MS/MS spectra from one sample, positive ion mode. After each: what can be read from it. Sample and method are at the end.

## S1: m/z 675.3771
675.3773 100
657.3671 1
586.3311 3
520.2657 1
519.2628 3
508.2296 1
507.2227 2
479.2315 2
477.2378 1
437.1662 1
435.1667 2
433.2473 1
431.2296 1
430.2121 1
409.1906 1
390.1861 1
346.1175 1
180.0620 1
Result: The ion is best explained as C41H50F3N2O3+. RT 324 s.
Fragment ions: 435.1667 C26H22F3N2O+; 437.1662 C25H23F2N2O3+; 507.2227 C30H30F3N2O2+; 508.2296 C30H31F3N2O2+•; 519.2628 C32H34F3N2O+; 657.3671 C41H48F3N2O2+ (H2O lost); 675.3773 C41H50F3N2O3+ precursor

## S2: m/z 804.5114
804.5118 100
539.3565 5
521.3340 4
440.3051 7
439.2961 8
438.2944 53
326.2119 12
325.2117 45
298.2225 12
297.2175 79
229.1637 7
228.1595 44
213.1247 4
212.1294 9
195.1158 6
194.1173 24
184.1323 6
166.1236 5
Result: Likely formula C42H69N5O10 ([M+H]+, ion C42H70N5O10+). Class: Peptidomimetics. RT 391 s.
Structure candidates for C42H69N5O10 [M+H]+, most likely first: Viequeamide a, C#CCCCC1OC(=O)C(C(C)O)N=C(O)C(C(C)C)N(C)C(=O)C2CCCN2C(=O)C(C(C)CC)OC(=O)C(C(C)C)N(C)C(=O)C(C(C)C)N=C(O)C1(C)C, p=44%; C#CCCCC1OC(=O)C(CC)NC(=O)C(C(C)C)N(C)C(=O)C2CCCN2C(=O)C(C(C)CC)OC(=O)C(C(C)C)N(C)C(=O)C(C(C)C)NC(=O)C1(C)CO (in silico), p=5%; none of these, p=51%
Fragment ions: 166.1236 C10H16NO+; 184.1323 C10H18NO2+; 194.1173 C11H16NO2+; 195.1158 C15H15+; 212.1294 C11H18NO3+; 213.1247 C10H17N2O3+; 228.1595 C12H22NO3+; 297.2175 C16H29N2O3+; 325.2117 C17H29N2O4+; 326.2119 C21H28NO2+; 804.5118 C42H70N5O10+ precursor

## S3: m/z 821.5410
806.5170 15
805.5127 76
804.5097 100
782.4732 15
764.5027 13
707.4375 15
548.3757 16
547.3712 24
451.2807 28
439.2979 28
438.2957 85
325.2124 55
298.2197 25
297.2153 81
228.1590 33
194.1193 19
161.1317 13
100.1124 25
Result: Likely formula C42H69N5O10 ([M+NH4]+, ion C42H73N6O10+). Class: Peptidomimetics. RT 391 s.
Fragment ions: 100.1124 C6H14N+; 161.1317 C12H17+; 228.1590 C12H22NO3+; 438.2957 C23H40N3O5+; 548.3757 C28H54NO9+; 764.5027 C41H70N3O10+ (CH3N3 lost); 804.5097 C42H70N5O10+ (NH3 lost)

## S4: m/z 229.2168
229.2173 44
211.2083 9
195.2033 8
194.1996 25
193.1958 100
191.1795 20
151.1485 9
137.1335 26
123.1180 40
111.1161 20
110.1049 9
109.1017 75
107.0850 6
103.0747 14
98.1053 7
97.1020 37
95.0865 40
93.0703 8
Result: Composition C14H29O2+; not identified further. RT 431 s.
Fragment ions: 93.0703 C7H9+; 95.0865 C7H11+; 97.1020 C7H13+; 103.0747 C5H11O2+; 107.0850 C8H11+; 109.1017 C8H13+; 111.1161 C8H15+; 151.1485 C11H19+ (C3H10O2 lost); 193.1958 C14H25+ (2 H2O lost); 229.2173 C14H29O2+ precursor

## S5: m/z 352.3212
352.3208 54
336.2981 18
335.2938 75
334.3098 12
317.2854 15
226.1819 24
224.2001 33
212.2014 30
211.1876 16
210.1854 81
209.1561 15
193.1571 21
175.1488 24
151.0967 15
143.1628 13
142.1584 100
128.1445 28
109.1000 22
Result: Likely formula C22H41NO2 ([M+H]+, ion C22H42NO2+). RT 444 s.
Fragment ions: 109.1000 C8H13+; 142.1584 C9H20N+; 175.1488 C13H19+; 210.1854 C13H24NO+; 212.2014 C13H26NO+; 224.2001 C14H26NO+; 317.2854 C22H37O+ (H2O + NH3 lost); 334.3098 C22H40NO+ (H2O lost); 335.2938 C22H39O2+ (NH3 lost); 352.3208 C22H42NO2+ precursor

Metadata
Source: Cyanobacteria
Mass spectrometer: maXis
Study design: A library of fractions from cyanobacterial collections was profiled by LC-MS/MS for natural product discovery on plates 32, 33 and 34. Runs are fractions of different collections plus solvent blanks; no experimental groups are compared.
Title: Cyanobacteria Plate 32 33 34
Tags: cyanobacterial extracts
